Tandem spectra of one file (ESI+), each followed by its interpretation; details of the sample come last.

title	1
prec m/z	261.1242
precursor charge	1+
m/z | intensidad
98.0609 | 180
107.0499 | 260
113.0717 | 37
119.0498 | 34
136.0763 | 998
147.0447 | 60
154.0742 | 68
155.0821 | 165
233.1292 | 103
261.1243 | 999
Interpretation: Putatively cyclo(tyrosyl-prolyl) (C14H16N2O3, [M+H]+): O=C1C(Cc2ccc(O)cc2)N=C(O)C2CCCN12. (Carboxylic acids and derivatives). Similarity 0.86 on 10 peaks. Retention 0.3 min.
Peak formulas, by exact mass: 98.0609 C5H8NO+ | 107.0499 C7H7O+ hydroxybenzyl | 113.0717 C5H9N2O+ | 119.0498 C8H7O+ | 136.0763 C8H10NO+ tyrosine immonium | 147.0447 C9H7O2+ | 155.0821 C7H11N2O2+ (*C1N=C(O)C2CCCN2C1=O) | 233.1292 C13H17N2O2+ | 261.1243 precursor

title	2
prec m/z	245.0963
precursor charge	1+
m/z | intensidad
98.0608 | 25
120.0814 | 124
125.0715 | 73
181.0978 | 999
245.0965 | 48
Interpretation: Ion C10H17N2O3S+, likely [M+H]+ of C10H16N2O3S; structure open. Likely class: Carboxylic acids and derivatives. Estimated probability 0.97. Retention 0.3 min.
Peak formulas, by exact mass: 120.0814 C8H10N+ | 125.0715 C6H9N2O+ | 181.0978 C9H13N2O2+ | 245.0965 precursor
Ranked candidates for C10H16N2O3S [M+H]+: Cyclo(L-Pro-OMet), C[S+]([O-])CCC1NC(=O)C2CCCN2C1=O: 0.36 | something else: 0.64

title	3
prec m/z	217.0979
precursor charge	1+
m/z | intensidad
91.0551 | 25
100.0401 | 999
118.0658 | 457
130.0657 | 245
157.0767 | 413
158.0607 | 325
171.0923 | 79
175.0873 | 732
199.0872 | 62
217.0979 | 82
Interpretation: Ion C12H13N2O2+, likely [M+H]+ of C12H12N2O2; structure open. Likely class: Indoles and derivatives. Estimated probability 0.98. Retention 0.3 min.
Peak formulas, by exact mass: 100.0401 C4H6NO2+ | 118.0658 C8H8N+ | 130.0657 C9H8N+ | 157.0767 C10H9N2+ | 158.0607 C10H8NO+ | 171.0923 C11H11N2+ | 175.0873 C10H11N2O+ | 199.0872 C12H11N2O+ | 217.0979 precursor
Ranked candidates for C12H12N2O2 [M+H]+: N-Acetyl-beta-oxotryptamine, CC(=O)NCC(=O)c1c[nH]c2ccccc12: 0.41 | N-[(1S)-1-(1H-indol-3-yl)-2-oxoethyl]acetamide, CC(=O)NC(C=O)c1c[nH]c2ccccc12: 0.04 | something else: 0.55

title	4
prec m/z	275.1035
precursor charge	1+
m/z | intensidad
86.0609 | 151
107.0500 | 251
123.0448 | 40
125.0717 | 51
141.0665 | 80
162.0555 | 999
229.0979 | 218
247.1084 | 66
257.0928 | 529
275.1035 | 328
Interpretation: Ion C14H15N2O4+, likely [M+H]+ of C14H14N2O4; structure open. Estimated probability 0.92. Retention 0.3 min.
Peak formulas, by exact mass: 86.0609 C4H8NO+ | 107.0500 C7H7O+ | 123.0448 C7H7O2+ | 125.0717 C6H9N2O+ | 141.0665 C6H9N2O2+ | 162.0555 C9H8NO2+ | 229.0979 C13H13N2O2+ | 247.1084 C13H15N2O3+ | 257.0928 C14H13N2O3+ | 275.1035 precursor
Ranked candidates for C14H14N2O4 [M+H]+: 4-[(4-oxo-1H-quinoline-2-carbonyl)amino]butanoic acid, O=C(O)CCCNC(=O)c1cc(=O)c2ccccc2[nH]1: 0.13 | O=C1NC(=Cc2ccc(O)cc2)C(=O)N2CC(O)CC12 (in silico): 0.04 | something else: 0.83

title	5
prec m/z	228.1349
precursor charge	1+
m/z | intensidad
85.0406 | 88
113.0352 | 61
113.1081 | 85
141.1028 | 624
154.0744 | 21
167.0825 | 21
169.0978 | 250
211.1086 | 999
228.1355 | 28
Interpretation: Ion C10H18N3O3+, likely [M+H]+ of C10H17N3O3; structure open. Likely class: Carboxylic acids and derivatives. Estimated probability 0.90. Retention 0.3 min.
Peak formulas, by exact mass: 85.0406 C3H5N2O+ | 113.0352 C4H5N2O2+ | 113.1081 C6H13N2+ | 141.1028 C7H13N2O+ | 169.0978 C8H13N2O2+ | 211.1086 C10H15N2O3+ | 228.1355 precursor
Ranked candidates for C10H17N3O3 [M+H]+: Cordycedipeptide A, CCC(C)C1NC(=O)C(CC(N)=O)NC1=O: 0.22 | CC(C)CC1NC(=O)C(CC(N)=O)NC1=O: 0.20 | something else: 0.58

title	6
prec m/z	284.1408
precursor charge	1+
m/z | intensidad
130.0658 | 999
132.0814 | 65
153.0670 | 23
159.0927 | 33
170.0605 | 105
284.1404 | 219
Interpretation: cyclo(L-Trp-L-Pro), C16H17N3O2, [M+H]+, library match (level 2). SMILES O=C1NC(Cc2c[nH]c3ccccc23)C(=O)N2CCCC12. (Organic acids and derivatives > Carboxylic acids and derivatives). Retention 0.3 min.
Peak formulas, by exact mass: 130.0658 C9H8N+ indolylmethyl (quinolinium) | 132.0814 C9H10N+ (*Cc1c[nH]c2ccccc12) | 153.0670 C7H9N2O2+ (*C1NC(=O)C2CCCN2C1=O) | 159.0927 C10H11N2+ tryptophan immonium | 170.0605 C11H8NO+ | 284.1404 precursor

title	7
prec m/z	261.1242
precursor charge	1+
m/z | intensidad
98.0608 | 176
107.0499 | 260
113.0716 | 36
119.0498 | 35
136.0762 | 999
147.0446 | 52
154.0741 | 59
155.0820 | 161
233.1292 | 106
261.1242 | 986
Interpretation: Neutral formula C14H16N2O3 ([M+H]+); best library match cyclo(tyrosyl-prolyl), SMILES O=C1C(Cc2ccc(O)cc2)N=C(O)C2CCCN12. (Organic acids and derivatives > Carboxylic acids and derivatives). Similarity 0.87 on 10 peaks. Retention 0.4 min.
Peak formulas, by exact mass: 98.0608 C5H8NO+ | 107.0499 C7H7O+ hydroxybenzyl | 113.0716 C5H9N2O+ | 119.0498 C8H7O+ | 136.0762 C8H10NO+ tyrosine immonium | 147.0446 C9H7O2+ | 155.0820 C7H11N2O2+ (*C1N=C(O)C2CCCN2C1=O) | 233.1292 C13H17N2O2+ | 261.1242 precursor

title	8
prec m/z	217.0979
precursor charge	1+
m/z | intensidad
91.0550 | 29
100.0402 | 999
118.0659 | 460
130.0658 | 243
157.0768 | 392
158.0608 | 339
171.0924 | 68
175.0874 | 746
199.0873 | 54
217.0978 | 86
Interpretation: Ion C12H13N2O2+, likely [M+H]+ of C12H12N2O2; structure open. Likely class: Indoles and derivatives. Estimated probability 0.98. Retention 0.4 min.
Peak formulas, by exact mass: 100.0402 C4H6NO2+ | 118.0659 C8H8N+ | 130.0658 C9H8N+ | 157.0768 C10H9N2+ | 158.0608 C10H8NO+ | 171.0924 C11H11N2+ | 175.0874 C10H11N2O+ | 199.0873 C12H11N2O+ | 217.0978 precursor
Ranked candidates for C12H12N2O2 [M+H]+: N-Acetyl-beta-oxotryptamine, CC(=O)NCC(=O)c1c[nH]c2ccccc12: 0.41 | N-[(1S)-1-(1H-indol-3-yl)-2-oxoethyl]acetamide, CC(=O)NC(C=O)c1c[nH]c2ccccc12: 0.04 | something else: 0.55

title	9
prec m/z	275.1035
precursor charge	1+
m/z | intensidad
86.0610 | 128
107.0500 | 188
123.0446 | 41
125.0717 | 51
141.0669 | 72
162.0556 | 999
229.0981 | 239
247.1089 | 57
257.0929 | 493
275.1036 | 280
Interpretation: Ion C14H15N2O4+, likely [M+H]+ of C14H14N2O4; structure open. Estimated probability 0.92. Retention 0.4 min.
Peak formulas, by exact mass: 86.0610 C4H8NO+ | 107.0500 C7H7O+ | 123.0446 C7H7O2+ | 125.0717 C6H9N2O+ | 141.0669 C6H9N2O2+ | 162.0556 C9H8NO2+ | 229.0981 C13H13N2O2+ | 247.1089 C13H15N2O3+ | 257.0929 C14H13N2O3+ | 275.1036 precursor
Ranked candidates for C14H14N2O4 [M+H]+: 4-[(4-oxo-1H-quinoline-2-carbonyl)amino]butanoic acid, O=C(O)CCCNC(=O)c1cc(=O)c2ccccc2[nH]1: 0.13 | O=C1NC(=Cc2ccc(O)cc2)C(=O)N2CC(O)CC12 (in silico): 0.04 | something else: 0.83

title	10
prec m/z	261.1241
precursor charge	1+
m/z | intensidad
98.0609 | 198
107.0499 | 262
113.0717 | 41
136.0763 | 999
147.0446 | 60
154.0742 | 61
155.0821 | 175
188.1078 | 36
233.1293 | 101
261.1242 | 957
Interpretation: Putatively cyclo(tyrosyl-prolyl) (C14H16N2O3, [M+H]+): O=C1C(Cc2ccc(O)cc2)N=C(O)C2CCCN12. (Organic acids and derivatives > Carboxylic acids and derivatives). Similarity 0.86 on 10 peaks. Retention 0.5 min.
Peak formulas, by exact mass: 98.0609 C5H8NO+ | 107.0499 C7H7O+ hydroxybenzyl | 113.0717 C5H9N2O+ | 136.0763 C8H10NO+ tyrosine immonium | 147.0446 C9H7O2+ | 155.0821 C7H11N2O2+ (*C1N=C(O)C2CCCN2C1=O) | 188.1078 C12H14NO+ | 233.1293 C13H17N2O2+ | 261.1242 precursor

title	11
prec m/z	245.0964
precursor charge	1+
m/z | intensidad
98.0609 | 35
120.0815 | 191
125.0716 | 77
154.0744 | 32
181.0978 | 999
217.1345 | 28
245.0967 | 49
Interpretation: Ion C10H17N2O3S+, likely [M+H]+ of C10H16N2O3S; structure open. Likely class: Carboxylic acids and derivatives. Estimated probability 0.96. Retention 0.5 min.
Peak formulas, by exact mass: 120.0815 C8H10N+ | 125.0716 C6H9N2O+ | 181.0978 C9H13N2O2+ | 245.0967 precursor
Ranked candidates for C10H16N2O3S [M+H]+: Cyclo(L-Pro-OMet), C[S+]([O-])CCC1NC(=O)C2CCCN2C1=O: 0.36 | something else: 0.64

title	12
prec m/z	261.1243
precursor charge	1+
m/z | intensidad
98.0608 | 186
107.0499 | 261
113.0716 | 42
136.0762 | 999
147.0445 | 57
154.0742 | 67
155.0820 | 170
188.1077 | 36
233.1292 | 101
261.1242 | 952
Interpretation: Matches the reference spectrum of cyclo(tyrosyl-prolyl). Formula C14H16N2O3, ion [M+H]+, structure O=C1C(Cc2ccc(O)cc2)N=C(O)C2CCCN12. (Organic acids and derivatives / Carboxylic acids and derivatives). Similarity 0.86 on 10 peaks. Retention 0.6 min.
Peak formulas, by exact mass: 98.0608 C5H8NO+ | 107.0499 C7H7O+ hydroxybenzyl | 113.0716 C5H9N2O+ | 136.0762 C8H10NO+ tyrosine immonium | 147.0445 C9H7O2+ | 155.0820 C7H11N2O2+ (*C1N=C(O)C2CCCN2C1=O) | 188.1077 C12H14NO+ | 233.1292 C13H17N2O2+ | 261.1242 precursor

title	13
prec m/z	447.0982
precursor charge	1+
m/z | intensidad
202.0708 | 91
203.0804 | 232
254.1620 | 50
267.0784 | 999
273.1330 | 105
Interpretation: Not annotated. Retention 0.7 min.

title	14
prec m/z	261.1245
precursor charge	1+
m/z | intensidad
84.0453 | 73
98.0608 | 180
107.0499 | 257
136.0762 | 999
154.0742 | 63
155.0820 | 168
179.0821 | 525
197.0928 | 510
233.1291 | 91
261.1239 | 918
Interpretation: cyclo(tyrosyl-prolyl), O=C1NC(Cc2ccc(O)cc2)C(=O)N2CCCC12 or a close isomer (C14H16N2O3, [M+H]+). Likely class: Carboxylic acids and derivatives. Estimated probability 1.00. Retention 0.8 min.
Peak formulas, by exact mass: 84.0453 C4H6NO+ | 98.0608 C5H8NO+ | 107.0499 C7H7O+ | 136.0762 C8H10NO+ | 155.0820 C7H11N2O2+ | 179.0821 C9H11N2O2+ | 197.0928 C9H13N2O3+ | 233.1291 C13H17N2O2+ | 261.1239 precursor
Ranked candidates for C14H16N2O3 [M+H]+: cyclo(tyrosyl-prolyl), O=C1NC(Cc2ccc(O)cc2)C(=O)N2CCCC12: 0.43 | O=C1NC2CCCN(C2=O)C1Cc1ccc(O)cc1: 0.05 | something else: 0.52

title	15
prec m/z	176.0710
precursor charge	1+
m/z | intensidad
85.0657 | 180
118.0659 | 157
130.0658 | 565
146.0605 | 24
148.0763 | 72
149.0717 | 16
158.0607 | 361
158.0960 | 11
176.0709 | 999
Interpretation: Ion C10H10NO2+, likely [M+H]+ of C10H9NO2; structure open. Estimated probability 0.92. Retention 0.8 min.
Peak formulas, by exact mass: 118.0659 C8H8N+ | 130.0658 C9H8N+ | 146.0605 C9H8NO+ | 148.0763 C9H10NO+ | 158.0607 C10H8NO+ | 176.0709 precursor

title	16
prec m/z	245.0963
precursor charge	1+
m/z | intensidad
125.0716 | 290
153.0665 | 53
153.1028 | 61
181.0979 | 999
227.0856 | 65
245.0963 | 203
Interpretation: The ion is C10H17N2O3S+. Likely class: Carboxylic acids and derivatives. Estimated probability 1.00. Retention 0.8 min.
Peak formulas, by exact mass: 125.0716 C6H9N2O+ | 153.0665 C7H9N2O2+ | 153.1028 C8H13N2O+ | 181.0979 C9H13N2O2+ | 227.0856 C10H15N2O2S+ | 245.0963 precursor

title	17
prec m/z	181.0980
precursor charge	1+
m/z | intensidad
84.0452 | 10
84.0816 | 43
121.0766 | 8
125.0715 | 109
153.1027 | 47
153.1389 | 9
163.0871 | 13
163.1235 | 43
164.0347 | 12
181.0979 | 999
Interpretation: The ion is C9H13N2O2+. Possibly formed in the source. Estimated probability 1.00. Retention 0.8 min.
Peak formulas, by exact mass: 84.0452 C4H6NO+ | 84.0816 C5H10N+ | 121.0766 C7H9N2+ | 125.0715 C6H9N2O+ | 153.1027 C8H13N2O+ | 163.0871 C9H11N2O+ | 181.0979 precursor

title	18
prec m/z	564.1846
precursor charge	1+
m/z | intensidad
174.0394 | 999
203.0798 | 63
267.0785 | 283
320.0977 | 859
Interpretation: Unknown. Retention 0.8 min.

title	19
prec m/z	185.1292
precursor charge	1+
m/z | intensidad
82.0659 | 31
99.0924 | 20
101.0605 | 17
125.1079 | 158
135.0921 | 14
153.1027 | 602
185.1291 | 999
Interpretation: The ion is C9H17N2O2+. Estimated probability 1.00. Retention 0.9 min.
Peak formulas, by exact mass: 82.0659 C5H8N+ | 125.1079 C7H13N2+ | 153.1027 C8H13N2O+ | 185.1291 precursor

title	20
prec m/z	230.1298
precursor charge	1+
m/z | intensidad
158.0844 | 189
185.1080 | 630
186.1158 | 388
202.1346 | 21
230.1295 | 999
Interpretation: Ion C13H16N3O+, likely [M+H]+ of C13H15N3O; structure open. Estimated probability 0.73. Retention 0.9 min.
Peak formulas, by exact mass: 158.0844 C10H10N2+• | 185.1080 C12H13N2+ | 186.1158 C12H14N2+• | 230.1295 precursor

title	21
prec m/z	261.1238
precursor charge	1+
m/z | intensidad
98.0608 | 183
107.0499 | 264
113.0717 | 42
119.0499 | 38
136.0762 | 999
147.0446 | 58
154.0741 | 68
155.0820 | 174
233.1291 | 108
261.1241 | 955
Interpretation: Level 3: C14H16N2O3 | [M+H]+ | cyclo(tyrosyl-prolyl) or isomer | O=C1C(Cc2ccc(O)cc2)N=C(O)C2CCCN12. (Organic acids and derivatives / Carboxylic acids and derivatives). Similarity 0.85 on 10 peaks. Retention 0.9 min.
Peak formulas, by exact mass: 98.0608 C5H8NO+ | 107.0499 C7H7O+ | 113.0717 C5H9N2O+ | 119.0499 C8H7O+ | 136.0762 C8H10NO+ | 147.0446 C9H7O2+ | 155.0820 C7H11N2O2+ | 233.1291 C13H17N2O2+ | 261.1241 precursor

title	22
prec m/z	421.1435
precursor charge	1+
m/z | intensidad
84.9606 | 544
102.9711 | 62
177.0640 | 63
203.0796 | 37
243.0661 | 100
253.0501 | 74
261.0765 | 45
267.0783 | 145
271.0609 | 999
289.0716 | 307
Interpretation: No confident match or formula. Retention 1.0 min.

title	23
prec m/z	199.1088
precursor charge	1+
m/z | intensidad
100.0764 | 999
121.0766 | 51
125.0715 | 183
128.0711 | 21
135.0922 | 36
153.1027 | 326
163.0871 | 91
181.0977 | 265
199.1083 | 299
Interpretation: Ion C9H15N2O3+, likely [M+H]+ of C9H14N2O3; structure open. Estimated probability 0.90. Retention 1.0 min.
Peak formulas, by exact mass: 100.0764 C5H10NO+ | 121.0766 C7H9N2+ | 125.0715 C6H9N2O+ | 153.1027 C8H13N2O+ | 163.0871 C9H11N2O+ | 181.0977 C9H13N2O2+ | 199.1083 precursor
Ranked candidates for C9H14N2O3 [M+H]+: 2-Methyl-3-(2',3',4'-trihydroxybutyl)pyrazine, Cc1nccnc1CC(O)C(O)CO: 0.10 | 4-(6-methylpyrazin-2-yl)butane-1,2,3-triol, Cc1cncc(CC(O)C(O)CO)n1: 0.08 | something else: 0.82

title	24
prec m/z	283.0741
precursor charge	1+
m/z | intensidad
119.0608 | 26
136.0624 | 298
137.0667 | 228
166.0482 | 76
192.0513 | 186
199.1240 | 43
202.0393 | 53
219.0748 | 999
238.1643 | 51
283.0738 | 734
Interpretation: Not annotated. Retention 1.0 min.

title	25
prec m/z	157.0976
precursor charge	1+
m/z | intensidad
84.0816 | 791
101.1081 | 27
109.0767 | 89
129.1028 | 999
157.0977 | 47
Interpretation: Ion C7H13N2O2+, likely [M+H]+ of C7H12N2O2; structure open. Estimated probability 0.91. Retention 1.0 min.
Peak formulas, by exact mass: 84.0816 C5H10N+ | 109.0767 C6H9N2+ | 129.1028 C6H13N2O+ | 157.0977 precursor

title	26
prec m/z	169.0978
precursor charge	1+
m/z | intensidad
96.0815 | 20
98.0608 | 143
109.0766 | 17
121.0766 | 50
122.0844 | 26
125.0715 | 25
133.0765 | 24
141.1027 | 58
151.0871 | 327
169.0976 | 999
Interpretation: The ion is C8H13N2O2+. Estimated probability 1.00. Retention 1.0 min.
Peak formulas, by exact mass: 96.0815 C6H10N+ | 98.0608 C5H8NO+ | 109.0766 C6H9N2+ | 121.0766 C7H9N2+ | 125.0715 C6H9N2O+ | 133.0765 C8H9N2+ | 141.1027 C7H13N2O+ | 151.0871 C8H11N2O+ | 169.0976 precursor

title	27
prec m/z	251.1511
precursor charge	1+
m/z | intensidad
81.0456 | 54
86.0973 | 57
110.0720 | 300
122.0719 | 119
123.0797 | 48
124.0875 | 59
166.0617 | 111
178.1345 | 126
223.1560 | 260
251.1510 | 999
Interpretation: Tentative composition C12H19N4O2+. Estimated probability 0.51. Retention 1.0 min.
Peak formulas, by exact mass: 81.0456 C4H5N2+ | 86.0973 C5H12N+ | 110.0720 C5H8N3+ | 122.0719 C6H8N3+ | 123.0797 C6H9N3+• | 124.0875 C6H10N3+ | 166.0617 C7H8N3O2+ | 178.1345 C10H16N3+ | 223.1560 C11H19N4O+ | 251.1510 precursor

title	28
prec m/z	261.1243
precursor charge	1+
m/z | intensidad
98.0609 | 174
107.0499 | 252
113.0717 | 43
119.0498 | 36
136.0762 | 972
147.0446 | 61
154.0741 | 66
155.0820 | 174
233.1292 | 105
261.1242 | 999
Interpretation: Level 3: C14H16N2O3 | [M+H]+ | cyclo(tyrosyl-prolyl) or isomer | O=C1C(Cc2ccc(O)cc2)N=C(O)C2CCCN12. Compound class: Organic acids and derivatives > Carboxylic acids and derivatives. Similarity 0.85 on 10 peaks. Retention 1.0 min.
Peak formulas, by exact mass: 98.0609 C5H8NO+ | 107.0499 C7H7O+ | 113.0717 C5H9N2O+ | 119.0498 C8H7O+ | 136.0762 C8H10NO+ | 147.0446 C9H7O2+ | 155.0820 C7H11N2O2+ | 233.1292 C13H17N2O2+ | 261.1242 precursor

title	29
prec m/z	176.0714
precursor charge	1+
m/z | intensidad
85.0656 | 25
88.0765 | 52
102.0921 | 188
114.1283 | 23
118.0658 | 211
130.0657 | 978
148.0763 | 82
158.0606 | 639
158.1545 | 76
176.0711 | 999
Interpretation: Ion C10H10NO2+, likely [M+H]+ of C10H9NO2; structure open. Estimated probability 0.92. Retention 1.0 min.
Peak formulas, by exact mass: 118.0658 C8H8N+ | 130.0657 C9H8N+ | 148.0763 C9H10NO+ | 158.0606 C10H8NO+ | 176.0711 precursor

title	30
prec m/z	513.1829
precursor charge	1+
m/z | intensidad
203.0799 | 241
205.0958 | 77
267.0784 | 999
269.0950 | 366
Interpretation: Unassigned. Retention 1.1 min.

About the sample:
Organisms in the study include: Epicoccum, Bacillus
Mass spectrometer: Q Exactive
Preparation in this study: Crude extracts of 1 L cultures grown for 1 week; analysed on a Q Exactive mass spectrometer.
Time: 1 week
Material: crude extract of culture
Project: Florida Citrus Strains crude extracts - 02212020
